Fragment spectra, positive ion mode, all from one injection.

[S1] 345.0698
- 207.0551/209 C13H7N2O+
- 219.0564/90
- 235.0483/273
- 247.0460/87
- 263.0443/999
- 264.0479/199
- 265.0581/58 C15H9N2O3+ loss of CH4O4
- 270.0604/62
- 291.0390/588
- 292.0441/141
- 309.0498/928 C16H9N2O5+ loss of 2 H2O
- 310.0536/141
- 327.0604/344 C16H11N2O6+ loss of H2O
- 328.0640/87
Identity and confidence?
C16H13N2O7+; most likely C16H12N2O7 as [M+H]+. No structure assigned. tR 154 s.

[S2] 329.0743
- 192.0660/73 C10H10NO3+
- 196.0398/88
- 209.0697/135 C13H9N2O+
- 221.0682/76
- 224.0342/137
- 237.0641/109 C14H9N2O2+ loss of C2H4O4
- 249.0643/533 C15H9N2O2+ loss of CH4O4
- 265.0590/444 C15H9N2O3+ loss of CH2O2 + H2O
- 267.0741/144 C15H11N2O3+ loss of CH2O3
- 283.0698/235 C15H11N2O4+ loss of CH2O2
- 293.0538/999 C16H9N2O4+ loss of 2 H2O
- 294.0574/135
- 311.0646/518 C16H11N2O5+ loss of H2O
- 312.0672/100
What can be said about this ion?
C16H13N2O6+; most likely C16H12N2O6 as [M+H]+. No structure assigned. tR 157 s.
Ranked candidates for C16H12N2O6 [M+H]+: Actinocin, Cc1c2oc3c(C)ccc(C(=O)O)c3nc-2c(C(=O)O)c(N)c1=O, p=11% | other, p=89%

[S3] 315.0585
- 167.0578/139
- 179.0583/202 C12H7N2+
- 195.0533/370 C12H7N2O+
- 196.0567/109
- 207.0539/231 C13H7N2O+
- 223.0483/381 C13H7N2O2+ loss of C2H4O4
- 235.0479/761
- 236.0514/112
- 251.0424/403
- 253.0587/242 C14H9N2O3+ loss of CH2O3
- 269.0542/137 C14H9N2O4+ loss of CH2O2
- 279.0373/999
- 280.0394/185
- 297.0482/477 C15H9N2O5+ loss of H2O
Annotation?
C15H11N2O6+; most likely C15H10N2O6 as [M+H]+. No structure assigned. tR 161 s.

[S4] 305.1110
- 86.0968/34
- 106.0670/94
- 110.0698/40
- 124.0752/76 C7H10NO+
- 132.0813/26
- 134.0596/999 C8H8NO+
- 135.0658/101
- 152.0712/396 C8H10NO2+
- 153.0714/36
- 154.0497/34
- 172.0706/26
- 172.0908/24
- 226.1125/24
- 241.0536/33
What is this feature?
C15H17N2O5+; most likely C15H16N2O5 as [M+H]+. No structure assigned. Likely class: Pyridines and derivatives. tR 163 s.

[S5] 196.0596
- 80.0496/413 C5H6N+
- 81.0524/36
- 92.0486/22
- 108.0446/999 C6H6NO+ loss of C3H4O3
- 109.0321/21
- 109.0480/104
- 110.0594/30
- 136.0388/273 C7H6NO2+ loss of C2H4O2
- 137.0410/24
- 178.0500/61 C9H8NO3+ loss of H2O
Best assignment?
The ion is C9H10NO4+. Likely class: Benzene and substituted derivatives. tR 171 s.

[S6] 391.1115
- 108.0445/58 C6H6NO+
- 136.0390/541 C7H6NO2+
- 137.0421/42
- 152.0703/42 C8H10NO2+
- 154.0498/22
- 178.0490/999 C9H8NO3+
- 179.0520/92
- 196.0594/668 C9H10NO4+
- 197.0624/58
Which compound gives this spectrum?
The ion is C18H19N2O8+. Likely class: Benzene and substituted derivatives. tR 177 s.

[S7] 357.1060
- 156.0801/55 C11H10N+
- 175.0909/46
- 209.1039/45
- 237.1021/75 C15H13N2O+
- 265.0943/64 C16H13N2O2+ loss of C2H4O4
- 277.0953/155 C17H13N2O2+ loss of CH4O4
- 293.0863/170 C14H15NO6+•
- 295.1056/42 C17H15N2O3+ loss of CH2O3
- 319.0707/56
- 320.0702/41
- 321.0853/999 C18H13N2O4+ loss of 2 H2O
- 322.0870/120
- 339.0965/465 C18H15N2O5+ loss of H2O
- 340.0996/62
Identity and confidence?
C18H17N2O6+; most likely C18H16N2O6 as [M+H]+. No structure assigned. tR 191 s.
Ranked candidates for C18H16N2O6 [M+H]+: minocromil, CCCc1c2nc(C(=O)O)cc(NC)c2cc2c(=O)cc(C(=O)O)oc12, p=6% | CC1(C)C=Cc2cc(-c3c(C(=O)O)c(N)[nH]c(=O)c3C(=O)O)ccc2O1, p=3% | CCCCc1cc2c(=O)cc(C(=O)O)[nH]c2c2c(=O)cc(C(=O)O)[nH]c12, p=3% | other, p=88%

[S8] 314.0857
- 84.0807/98 C5H10N+
- 92.0495/86 C6H6N+
- 108.0442/96 C6H6NO+
- 112.1119/53
- 120.0440/268 C7H6NO+
- 120.0795/61 C8H10N+
- 121.0491/62
- 148.0379/999 C8H6NO2+
- 149.0433/129
- 153.0410/70
- 166.0489/666 C8H8NO3+
- 167.0531/90
- 213.0851/56
- 235.0456/84 C8H11O8+ loss of C5H5N
Annotation?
C13H16NO8+; most likely C13H15NO8 as [M+H]+. No structure assigned. tR 195 s.

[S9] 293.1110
- 84.0822/65
- 91.0552/118
- 136.0733/63
- 146.0587/78 C9H8NO+
- 170.0604/100 C11H8NO+
- 174.0528/67
- 212.0693/110 C13H10NO2+ loss of CH7NO3
- 214.0853/355 C13H12NO2+ loss of CH5NO3
- 230.0807/117 C13H12NO3+ loss of CH5NO2
- 232.0957/205 C13H14NO3+ loss of CH3NO2
- 258.0742/999 C14H12NO4+ loss of H2O + NH3
- 259.0797/93
- 275.1027/190 C14H15N2O4+ loss of H2O
- 276.0868/198 C14H14NO5+ loss of NH3
What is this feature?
The ion is C14H17N2O5+. tR 198 s.

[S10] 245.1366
- 91.0536/349 C7H7+
- 93.0695/342 C7H9+
- 105.0678/177
- 107.0838/202
- 117.0687/168 C9H9+
- 119.0843/262 C9H11+
- 121.0995/999 C9H13+
- 122.1035/172
- 130.0696/116
- 131.0853/267 C10H11+
- 135.1152/160 C10H15+
- 145.1000/279 C11H13+
- 163.1106/232 C11H15O+ loss of CH6O4
- 167.0706/122 C9H11O3+ loss of C3H10O2
Annotation?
C12H21O5+; most likely C12H20O5 as [M+H]+. No structure assigned. tR 204 s.

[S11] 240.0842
- 79.0554/89
- 106.0645/919 C7H8N+
- 107.0368/356 C6H5NO+•
- 107.0685/127
- 125.0477/112 C6H7NO2+•
- 134.0577/644
- 135.0306/931 C7H5NO2+•
- 135.0634/93
- 136.0348/122
- 153.0393/731
- 162.0543/999 C9H8NO2+ loss of C2H6O3
- 163.0611/106 C9H9NO2+•
- 180.0636/502 C9H10NO3+ loss of C2H4O2
- 181.0694/76
Best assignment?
C11H14NO5+; most likely C11H13NO5 as [M+H]+. No structure assigned. Likely class: Carboxylic acids and derivatives. tR 208 s.

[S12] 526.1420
- 120.0783/189
- 130.0626/91
- 175.1174/76
- 183.1475/75
- 243.0321/78
- 243.1326/96
- 311.0979/74
- 490.1251/999 C24H15F3N7O2+ loss of 2 H2O
- 491.1336/277
- 508.1338/953 C24H17F3N7O3+ loss of H2O
- 509.1360/347
- 510.1305/80
- 524.3039/79
- 526.1451/457 precursor
What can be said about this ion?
The ion is best explained as C24H19F3N7O4+. tR 208 s.

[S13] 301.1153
- 91.0547/44 C7H7+
- 93.0704/31
- 103.0545/451 C8H7+
- 104.0579/46
- 120.0808/999 C8H10N+
- 121.0837/113
Identity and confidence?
C16H17N2O4+; most likely C16H16N2O4 as [M+H]+. No structure assigned. Likely class: Carboxylic acids and derivatives. tR 209 s.
Ranked candidates for C16H16N2O4 [M+H]+: NC(Cc1ccccc1)C(=O)Nc1ccc(O)c(C(=O)O)c1 (in silico), p=23% | other, p=77%

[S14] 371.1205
- 237.0622/54
- 265.0587/156 C15H9N2O3+
- 276.0854/40
- 283.0700/64 C15H11N2O4+ loss of C4H8O2
- 291.1093/186 C15H17NO5+•
- 307.1059/89 C18H15N2O3+ loss of CH2O2 + H2O
- 309.1241/57 C18H17N2O3+ loss of CH2O3
- 325.1158/52 C18H17N2O4+ loss of CH2O2
- 334.0793/146
- 335.0992/999 C19H15N2O4+ loss of 2 H2O
- 336.1031/149
- 352.0898/102
- 353.1111/649 C19H17N2O5+ loss of H2O
- 354.1137/131
Annotation?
The ion is C19H19N2O6+. tR 212 s.

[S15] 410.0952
- 178.0483/103 C9H8NO3+
- 197.1264/98
- 240.0508/150 C10H10NO6+
- 290.0918/98 C17H12N3O2+
- 292.0685/124
- 318.0855/152 C18H12N3O3+ loss of C2H4O4
- 320.0644/243 C17H10N3O4+ loss of C3H6O3
- 330.0828/169 C16H14N2O6+•
- 346.0798/105 C19H12N3O4+ loss of CH2O2 + H2O
- 374.0729/999 C20H12N3O5+ loss of 2 H2O
- 375.0730/346
- 392.0852/637 C20H14N3O6+ loss of H2O
- 393.0779/117
- 410.0935/176 precursor
Best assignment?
C20H16N3O7+; most likely C20H15N3O7 as [M+H]+. No structure assigned. tR 214 s.

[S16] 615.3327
- 86.0988/278
- 157.0983/300
- 167.0772/366
- 185.0898/999 C6H11N5O2+•
- 201.1191/864
- 203.1371/324
- 229.1158/384
- 280.1604/702 C9H22N5O5+
- 290.1646/283 C19H20N3+
- 298.1707/215 C9H24N5O6+
- 387.2211/965
- 388.2230/218
- 395.1875/171
- 613.3312/250
What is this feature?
C27H47N6O10+; most likely C27H46N6O10 as [M+H]+. No structure assigned. Likely class: Polypeptides. tR 215 s.

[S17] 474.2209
- 120.0759/30
- 136.0739/37
- 176.0754/23
- 213.0842/21
- 215.1368/34
- 236.1266/38
- 281.0911/92 C16H13N2O3+
- 285.1562/21
- 299.0999/893 C16H15N2O4+
- 300.1012/159
- 317.1102/999 C16H17N2O5+
- 318.1141/212
- 319.1157/25
Annotation?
The ion is C24H32N3O7+. tR 220 s.

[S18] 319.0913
- 120.0450/127 C7H6NO+
- 123.0457/158
- 171.0893/261
- 199.0857/380 C12H11N2O+
- 211.0865/397 C13H11N2O+
- 213.0652/135 C12H9N2O2+
- 227.0807/514 C13H11N2O2+ loss of C2H4O4
- 228.0847/194
- 239.0786/279 C11H13NO5+•
- 255.0748/618 C14H11N2O3+ loss of CH2O2 + H2O
- 256.0764/138
- 273.0825/146
- 283.0688/999 C15H11N2O4+ loss of 2 H2O
- 301.0800/520 C15H13N2O5+ loss of H2O
What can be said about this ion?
C15H15N2O6+; most likely C15H14N2O6 as [M+H]+. No structure assigned. tR 228 s.

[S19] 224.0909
- 80.0509/245
- 92.0461/38
- 93.0541/48 C3H9O3+
- 103.0543/39
- 108.0437/999 C6H6NO+
- 109.0294/46
- 109.0470/102
- 110.0486/41
- 115.0543/31
- 136.0399/733 C7H6NO2+ loss of C4H8O2
- 149.0461/44
- 154.0482/64 C7H8NO3+ loss of C4H6O
- 178.0857/49 C10H12NO2+ loss of CH2O2
- 206.0824/54
Annotation?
The ion is C11H14NO4+. Likely class: Benzene and substituted derivatives. tR 230 s.

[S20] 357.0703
- 223.0491/157 C13H7N2O2+
- 235.0466/121 C11H9NO5+•
- 237.0628/111
- 251.0463/225
- 253.0587/132 C14H9N2O3+
- 277.0576/212
- 279.0378/342
- 293.0546/112 C16H9N2O4+ loss of CH2O2 + H2O
- 295.0685/115 C16H11N2O4+ loss of CH2O3
- 297.0482/97 C15H9N2O5+ loss of C2H4O2
- 321.0484/999 C17H9N2O5+ loss of 2 H2O
- 322.0521/171
- 339.0586/573 C17H11N2O6+ loss of H2O
- 340.0630/140
Annotation?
C17H13N2O7+; most likely C17H12N2O7 as [M+H]+. No structure assigned. tR 231 s.

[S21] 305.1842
- 95.0858/70 C7H11+
- 108.0807/250 C7H10N+
- 109.0837/82
- 120.0787/218
- 121.0882/146 C8H11N+•
- 122.0979/57
- 124.0758/283 C7H10NO+
- 137.0494/62
- 138.0925/241
- 166.0866/84 C9H12NO2+
- 180.1012/999 C10H14NO2+
- 181.1047/252
- 231.1276/62
- 245.1632/158 C15H21N2O+ loss of C2H4O2
Annotation?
The ion is C17H25N2O3+. tR 241 s.

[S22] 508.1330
- 180.1018/262
- 434.0941/176
- 452.0897/330 C17H16F2N7O4S+ loss of C2H4N2
- 454.0973/361 C19H14F2N9OS+ loss of 3 H2O
- 470.0966/987
- 471.0979/344
- 472.1067/794 C19H16F2N9O2S+ loss of 2 H2O
- 473.1145/255 C19H18FN8O4S+ loss of H2FN
- 488.1053/999
- 489.1090/275
- 490.1200/781 C19H18F2N9O3S+ loss of H2O
- 491.1253/257
- 506.1171/341
- 508.1286/211 precursor
Best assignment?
Formula only (level 4): ion C19H20F2N9O4S+; adduct uncertain. tR 242 s.

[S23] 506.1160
- 178.0508/42
- 180.0972/37
- 181.1019/31
- 215.1329/39
- 452.0818/230 C22H11FN9S+ loss of 3 H2O
- 453.0830/111
- 454.0892/37
- 470.0918/920 C22H13FN9OS+ loss of 2 H2O
- 471.0966/218
- 472.1005/107
- 488.1049/999 C22H15FN9O2S+ loss of H2O
- 489.1070/325
- 490.1100/173
- 506.1182/236 precursor
Best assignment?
Level 4: C22H17FN9O3S+. tR 244 s.

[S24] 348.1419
- 107.0482/240 C7H7O+
- 123.0773/164
- 173.0629/127
- 180.0985/321
- 197.0994/143
- 207.0788/176 C15H11O+
- 221.0927/301
- 225.0889/656 C15H13O2+
- 249.0872/336
- 250.0878/137
- 267.0995/999 C17H15O3+ loss of CH7NO3
- 268.0971/223 C16H14NO3+ loss of C2H8O3
- 277.0811/208
- 295.0948/158 C18H15O4+ loss of 2 H2O + NH3
Identity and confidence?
The ion is C18H22NO6+. tR 245 s.

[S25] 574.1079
- 168.1003/134
- 180.1039/273
- 229.1511/104
- 234.0732/91
- 269.0761/92
- 276.1047/91
- 520.0781/224
- 521.0743/97
- 537.1039/204
- 538.0862/999 C23H18N6O8S+•
- 539.0928/508 C23H19N6O8S+ loss of H2FN
- 555.1187/359 C23H21N7O8S+•
- 556.0983/927 C23H19FN7O7S+ loss of H2O
- 557.1075/177 C23H20FN7O7S+•
Identity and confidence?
Ion C23H21FN7O8S+; neutral C23H20FN7O8S, RDBE 17; structure open. tR 255 s.

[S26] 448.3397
- 100.0758/37
- 128.0700/125 C6H10NO2+
- 140.1071/21
- 161.1328/55 C12H17+
- 255.2093/46 C19H27+
- 273.2185/58 C19H29O+
- 430.3282/999 C27H44NO3+ loss of H2O
- 431.3323/288
- 432.3354/36
Which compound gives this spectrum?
The ion is C27H46NO4+. Likely class: Steroids and steroid derivatives. tR 262 s.

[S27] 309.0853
- 180.0801/212 C13H10N+
- 204.0646/109 C11H10NO3+
- 205.0734/235
- 206.0821/838 C14H10N2+•
- 207.0860/204
- 216.0671/80
- 217.0756/115 C15H9N2+ loss of C2H4O4
- 218.0805/124
- 232.0621/131 C15H8N2O+•
- 233.0653/86
- 234.0765/200
- 235.0864/133 C15H11N2O+ loss of C2H2O3
- 263.0788/999 C16H11N2O2+ loss of CH2O2
- 264.0834/122
Annotation?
C17H13N2O4+; most likely C17H12N2O4 as [M+H]+. No structure assigned. tR 266 s.
Ranked candidates for C17H12N2O4 [M+H]+: Flazin, O=C(O)c1cc2c([nH]c3ccccc32)c(-c2ccc(CO)o2)n1, p=47% | O=C1c2ccncc2-c2[nH]c(=O)c3cc(CO)c(CO)cc3c21, p=8% | O=C1c2ncccc2-c2[nH]c(=O)c3cc(CO)c(CO)cc3c21, p=7% | O=C1c2cnccc2-c2[nH]c(=O)c3cc(CO)c(CO)cc3c21, p=6% | Cc1c(C(=O)O)cc2n(c1=O)C(O)c1cc3ccccc3nc1-2 (in silico), p=3% | other, p=29%

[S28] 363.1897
- 108.0815/68 C7H10N+
- 128.0660/28
- 133.0900/29
- 148.0394/34
- 150.0912/121 C9H12NO+
- 178.0854/999 C10H12NO2+
- 179.0932/103 C10H13NO2+•
- 180.1010/69 C10H14NO2+
- 196.0979/45
- 197.0961/31
- 208.0019/34
- 220.0953/184 C12H14NO3+
- 221.0963/36
- 238.1041/55
What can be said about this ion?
The ion is C19H27N2O5+. tR 272 s.

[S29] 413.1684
- 237.0590/35
- 265.0714/48 C13H13O6+
- 266.0635/24
- 278.0767/22
- 333.1596/67 C21H21N2O2+ loss of CH4O4
- 349.1503/75
- 351.1674/59 C21H23N2O3+ loss of CH2O3
- 377.1458/999 C22H21N2O4+ loss of 2 H2O
- 378.1489/286
- 379.1487/47
- 395.1572/742 C22H23N2O5+ loss of H2O
- 396.1602/270
- 397.1645/33
- 413.1630/27
Which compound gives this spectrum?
C22H25N2O6+; most likely C22H24N2O6 as [M+H]+. No structure assigned. tR 278 s.

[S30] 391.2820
- 105.0706/360 C8H9+
- 119.0858/310 C9H11+
- 121.1008/323 C9H13+
- 131.0840/395 C10H11+
- 133.1013/359 C10H13+
- 145.1005/492 C11H13+
- 147.1156/469 C11H15+
- 159.1154/386 C12H15+
- 161.1318/391 C12H17+
- 173.1322/374 C13H17+
- 187.1465/325 C14H19+
- 199.1488/450 C15H19+
- 213.1627/423 C16H21+
- 355.2621/999 C24H35O2+ loss of 2 H2O
Best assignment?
The ion is C24H39O4+. Likely class: Steroids and steroid derivatives. tR 279 s.

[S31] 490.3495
- 147.1167/191 C11H15+
- 161.1313/325 C12H17+
- 165.0896/122 C10H13O2+
- 255.2110/340 C19H27+
- 273.2192/800 C19H29O+
- 274.2207/121
- 383.2919/348 C26H39O2+
- 384.2981/138
- 412.3181/381 C27H42NO2+ loss of C2H6O3
- 413.3181/100
- 430.3289/999 C27H44NO3+ loss of C2H4O2
- 431.3303/296
- 472.3361/135
- 490.3498/268 precursor
What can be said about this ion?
C29H48NO5+; most likely C29H47NO5 as [M+H]+. No structure assigned. Likely class: Steroids and steroid derivatives. tR 296 s.
Ranked candidates for C29H47NO5 [M+H]+: CC(=O)OC1CC(CO)CNC12OC1CC3C4CCC5CC(O)CCC5(C)C4CCC3(C)C1C2C (in silico), p=15% | CC(=O)OC1CCC2(C)C(CCC3C2CCC2(C)C3CC3OC4(NCC(CO)CC4O)C(C)C32)C1 (in silico), p=3% | other, p=82%

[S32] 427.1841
- 265.0594/81 C15H9N2O3+
- 278.0654/22
- 347.1748/94 C22H23N2O2+ loss of CH4O4
- 348.1762/24
- 363.1667/55
- 365.1836/62 C22H25N2O3+ loss of CH2O3
- 381.1808/21
- 391.1628/999 C23H23N2O4+ loss of 2 H2O
- 392.1659/251
- 393.1683/36
- 409.1725/880 C23H25N2O5+ loss of H2O
- 410.1750/217
- 411.1802/23
- 427.1885/29 precursor
What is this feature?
C23H27N2O6+; most likely C23H26N2O6 as [M+H]+. No structure assigned. tR 298 s.

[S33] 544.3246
- 136.0387/387 C7H6NO2+
- 145.1001/275 C11H13+
- 159.1172/312 C12H15+
- 185.1311/304 C14H17+
- 199.1470/339 C15H19+
- 213.1619/391 C16H21+
- 227.1779/340 C17H23+
- 236.0913/885 C12H14NO4+
- 319.2436/592
- 325.2528/428 C23H33O+
- 337.2503/999 C24H33O+
- 478.2966/662 C30H40NO4+ loss of CH6O3
- 490.2970/926 C31H40NO4+ loss of 3 H2O
- 491.2993/339
Which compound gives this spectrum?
C31H46NO7+; most likely C31H45NO7 as [M+H]+. No structure assigned. tR 299 s.
Ranked candidates for C31H45NO7 [M+H]+: CC(CCC(=O)Nc1ccc(O)c(C(=O)O)c1)C1CCC2C3C(O)CC4CC(O)CCC4(C)C3CC(O)C12C (in silico), p=19% | other, p=81%

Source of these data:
Acquired on: Orbitrap Fusion
Run type: blank
Data set: UC Severity Multiomics MSV000082094
Keywords: Ulcerative Colitis, Metaproteomics, Quantitative Proteomics
